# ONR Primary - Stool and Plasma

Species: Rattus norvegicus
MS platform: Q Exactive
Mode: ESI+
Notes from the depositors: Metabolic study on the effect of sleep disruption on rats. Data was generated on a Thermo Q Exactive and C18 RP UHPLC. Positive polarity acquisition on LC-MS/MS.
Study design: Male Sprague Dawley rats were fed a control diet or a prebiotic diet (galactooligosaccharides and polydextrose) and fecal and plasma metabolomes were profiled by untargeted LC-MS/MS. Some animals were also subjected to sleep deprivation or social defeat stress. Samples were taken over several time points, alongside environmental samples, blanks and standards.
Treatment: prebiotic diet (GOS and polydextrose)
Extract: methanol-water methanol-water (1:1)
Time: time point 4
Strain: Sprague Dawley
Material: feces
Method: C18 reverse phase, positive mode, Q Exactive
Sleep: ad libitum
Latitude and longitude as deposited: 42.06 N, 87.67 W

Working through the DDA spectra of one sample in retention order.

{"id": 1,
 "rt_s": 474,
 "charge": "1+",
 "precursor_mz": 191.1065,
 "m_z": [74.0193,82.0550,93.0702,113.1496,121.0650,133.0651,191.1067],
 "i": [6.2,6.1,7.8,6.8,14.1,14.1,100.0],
 "ann": ["","","C7H9+ (loss of C5H6O2)","","C8H9O+ (loss of C4H6O)","C9H9O+ (loss of C3H6O)","precursor"]}
Result: The ion is C12H15O2+.
Candidates for C12H14O2 [M+H]+, with the chance of each: 4-phenyl-2-[(E)-prop-1-enyl]-1,3-dioxolane, CC=CC1OCC(c2ccccc2)O1: 0.09 | 5-methoxy-1-methyl-3,4-dihydro-1H-naphthalen-2-one, COc1cccc2c1CCC(=O)C2C: 0.06 | 6-(4-hydroxyphenyl)hex-5-en-2-one, CC(=O)CCC=Cc1ccc(O)cc1: 0.04 | other: 0.81

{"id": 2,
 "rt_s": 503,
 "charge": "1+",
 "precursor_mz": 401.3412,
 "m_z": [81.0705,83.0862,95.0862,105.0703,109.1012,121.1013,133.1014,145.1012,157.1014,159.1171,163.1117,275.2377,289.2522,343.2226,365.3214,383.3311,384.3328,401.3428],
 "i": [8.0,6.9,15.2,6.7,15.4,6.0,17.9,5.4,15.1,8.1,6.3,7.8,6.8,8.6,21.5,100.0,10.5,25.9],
 "ann": ["C6H9+","C6H11+","C7H11+","C8H9+","C8H13+","C9H13+","C10H13+","C11H13+","C12H13+","C12H15+","C11H15O+","C19H31O+","C20H33O+","","C27H41+ (loss of 2 H2O)","C27H43O+ (loss of H2O)","","precursor"]}
Result: The ion is C27H45O2+. Likely class: Steroids and steroid derivatives.

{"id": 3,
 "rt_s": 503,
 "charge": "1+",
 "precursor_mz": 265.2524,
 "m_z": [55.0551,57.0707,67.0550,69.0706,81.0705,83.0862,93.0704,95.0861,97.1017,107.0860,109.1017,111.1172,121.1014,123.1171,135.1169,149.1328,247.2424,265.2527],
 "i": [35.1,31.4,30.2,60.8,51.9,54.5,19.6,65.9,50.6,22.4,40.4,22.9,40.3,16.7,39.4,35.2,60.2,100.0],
 "ann": ["C4H7+","C4H9+","C5H7+","C5H9+","C6H9+","C6H11+","C7H9+","C7H11+","C7H13+","C8H11+","C8H13+","C8H15+","C9H13+","C9H15+","C10H15+","C11H17+","C18H31+ (loss of H2O)","precursor"]}
Result: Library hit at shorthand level: FA 18:1 | C18H34O2 | [M+H-H2O]+. The chain is known only by its carbons and double bonds.

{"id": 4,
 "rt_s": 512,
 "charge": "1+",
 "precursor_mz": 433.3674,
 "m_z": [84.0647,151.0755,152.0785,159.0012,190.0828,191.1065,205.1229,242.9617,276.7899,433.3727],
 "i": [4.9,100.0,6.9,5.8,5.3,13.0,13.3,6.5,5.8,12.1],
 "ann": ["","C9H11O2+","","","","C12H15O2+","C13H17O2+","","","precursor"]}
Result: Ion C28H49O3+, likely [M+H]+ of C28H48O3; structure open.
Candidates for C28H48O3 [M+H]+, with the chance of each: 13'-Hydroxy-gamma-tocopherol, Cc1c(O)cc2c(c1C)OC(C)(CCCC(C)CCCC(C)CCCC(C)CO)CC2: 0.30 | Cc1cc(O)c(C)c2c1OC(C)(CCCC(C)CCCC(C)CCCC(C)CO)CC2 (in silico): 0.04 | other: 0.66

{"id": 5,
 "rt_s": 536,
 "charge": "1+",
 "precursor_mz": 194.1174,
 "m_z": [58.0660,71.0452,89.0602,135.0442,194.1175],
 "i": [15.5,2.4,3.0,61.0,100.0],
 "ann": ["C3H8N+","","","C8H7O2+ (loss of C3H9N)","precursor"]}
Result: Ion C11H16NO2+, likely [M+H]+ of C11H15NO2; structure open.
Candidates for C11H15NO2 [M+H]+, with the chance of each: 1,3-Benzodioxolylbutanamine, CCC(N)Cc1ccc2c(c1)OCO2: 0.13 | 3-[[ethyl(methyl)amino]methyl]benzoic acid, CCN(C)Cc1cccc(C(=O)O)c1: 0.05 | other: 0.82

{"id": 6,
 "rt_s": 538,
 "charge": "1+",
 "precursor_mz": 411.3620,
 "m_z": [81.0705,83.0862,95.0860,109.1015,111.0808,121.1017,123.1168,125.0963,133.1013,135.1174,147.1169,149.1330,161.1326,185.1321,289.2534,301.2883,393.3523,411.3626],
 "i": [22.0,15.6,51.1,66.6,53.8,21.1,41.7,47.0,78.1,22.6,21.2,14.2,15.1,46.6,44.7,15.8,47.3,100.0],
 "ann": ["C6H9+","C6H11+","C7H11+","C8H13+","C7H11O+","C9H13+","C9H15+","C8H13O+","C10H13+","C10H15+","C11H15+","C11H17+","C12H17+","C14H17+","C20H33O+","","C29H45+ (loss of H2O)","precursor"]}
Result: The ion is C29H47O+.

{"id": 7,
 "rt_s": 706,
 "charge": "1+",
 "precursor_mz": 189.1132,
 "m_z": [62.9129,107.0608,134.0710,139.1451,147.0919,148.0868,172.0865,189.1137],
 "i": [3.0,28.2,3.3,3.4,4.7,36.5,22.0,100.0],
 "ann": ["","C6H7N2+ (loss of C4H6N2)","C7H8N3+ (loss of C3H5N)","","C9H11N2+ (loss of CH2N2)","C8H10N3+ (loss of C2H3N)","C10H10N3+ (loss of NH3)","precursor"]}
Result: The ion is C10H13N4+.

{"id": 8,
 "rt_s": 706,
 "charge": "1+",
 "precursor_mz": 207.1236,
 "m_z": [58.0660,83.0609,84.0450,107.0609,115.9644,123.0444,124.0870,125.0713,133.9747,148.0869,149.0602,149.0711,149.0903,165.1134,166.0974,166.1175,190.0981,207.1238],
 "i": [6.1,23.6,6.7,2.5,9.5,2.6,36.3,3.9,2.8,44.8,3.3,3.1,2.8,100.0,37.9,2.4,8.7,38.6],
 "ann": ["C3H8N+","C4H7N2+","C4H6NO+","","","","C6H10N3+ (loss of C4H5NO)","","","C8H10N3+ (loss of C2H5NO)","","","","C8H13N4+ (loss of C2H2O)","C8H12N3O+ (loss of C2H3N)","","C10H12N3O+ (loss of NH3)","precursor"]}
Result: The ion is C10H15N4O+.

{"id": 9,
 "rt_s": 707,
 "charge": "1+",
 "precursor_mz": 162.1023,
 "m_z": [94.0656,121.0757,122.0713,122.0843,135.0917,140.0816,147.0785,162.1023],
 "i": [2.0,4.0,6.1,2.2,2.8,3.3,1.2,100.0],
 "ann": ["C6H8N+ (loss of C3H4N2)","C7H9N2+ (loss of C2H3N)","C6H8N3+ (loss of C3H4)","C7H10N2+•","C8H11N2+ (loss of HCN)","","C8H9N3+•","precursor"]}
Result: The ion is C9H12N3+.

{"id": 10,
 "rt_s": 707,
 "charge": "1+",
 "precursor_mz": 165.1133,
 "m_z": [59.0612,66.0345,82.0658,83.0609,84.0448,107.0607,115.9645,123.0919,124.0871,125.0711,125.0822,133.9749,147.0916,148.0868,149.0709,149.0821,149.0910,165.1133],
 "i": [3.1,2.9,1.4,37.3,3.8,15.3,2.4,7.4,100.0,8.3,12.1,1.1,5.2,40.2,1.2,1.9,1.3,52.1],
 "ann": ["","","","C4H7N2+ (loss of C4H6N2)","","C6H7N2+ (loss of C2H6N2)","","C7H11N2+ (loss of CH2N2)","C6H10N3+ (loss of C2H3N)","","C5H9N4+ (loss of C3H4)","","","C8H10N3+ (loss of NH3)","","","","precursor"]}
Result: The ion is C8H13N4+.

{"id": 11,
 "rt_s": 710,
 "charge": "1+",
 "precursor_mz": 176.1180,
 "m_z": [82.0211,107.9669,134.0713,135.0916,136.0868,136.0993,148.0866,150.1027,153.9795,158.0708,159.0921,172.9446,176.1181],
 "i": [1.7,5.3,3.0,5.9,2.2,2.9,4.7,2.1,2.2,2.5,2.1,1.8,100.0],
 "ann": ["","","C7H8N3+ (loss of C3H6)","C8H11N2+ (loss of C2H3N)","C7H10N3+ (loss of C3H4)","C8H12N2+•","C8H10N3+ (loss of C2H4)","C8H12N3+ (loss of C2H2)","","","C10H11N2+ (loss of NH3)","","precursor"]}
Result: The ion is C10H14N3+.
